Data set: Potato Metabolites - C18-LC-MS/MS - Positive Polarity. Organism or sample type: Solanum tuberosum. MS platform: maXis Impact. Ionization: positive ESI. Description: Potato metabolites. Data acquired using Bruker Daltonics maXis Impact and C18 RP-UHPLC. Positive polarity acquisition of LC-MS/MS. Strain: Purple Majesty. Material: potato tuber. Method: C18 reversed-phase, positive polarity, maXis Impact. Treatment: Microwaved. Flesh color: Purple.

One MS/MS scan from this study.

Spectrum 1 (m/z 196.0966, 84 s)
91.055  100.00 C7H7+; 136.076  68.26 C8H10NO+ (loss of C2H4O2); 137.059  46.12 C8H9O2+ (loss of C2H5NO); 107.050  39.97 C7H7O+ (loss of C3H7NO2); 121.027  33.20 C7H5O2+ (loss of C3H9NO); 119.048  32.98 C8H7O+ (loss of C2H7NO2); 90.045  15.37; 109.064  13.32 C7H9O+ (loss of C3H5NO2); 122.035  13.32; 79.055  12.71 C6H7+; 90.993  12.50; 115.053  12.29 C9H7+ (loss of CH7NO3); 150.055  11.68 C8H8NO2+ (loss of C2H6O); 172.952  11.27; 98.975  10.66; 135.059  10.66; 118.041  10.45; 134.060  10.25 C8H8NO+ (loss of C2H6O2); 92.056  10.04; 120.053  10.04; 194.083  10.04; 108.085  9.42; 118.068  9.42; 85.944  8.20; 147.044  8.20 C9H7O2+ (loss of CH7NO); 152.135  8.20; 167.031  8.20; 80.052  7.58; 117.056  7.58; 122.056  7.58; 135.039  7.58; 153.100  7.58; 152.074  7.38; 139.072  7.17; 128.015  6.97; 81.072  6.76

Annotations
1 (196.0966): Likely formula C10H13NO3 ([M+H]+, ion C10H14NO3+). Confidence 0.99.
Structure candidates for C10H13NO3 [M+H]+, most likely first: Tyrosine methyl ester, COC(=O)C(N)Cc1ccc(O)cc1, p=48% | not listed, p=52%
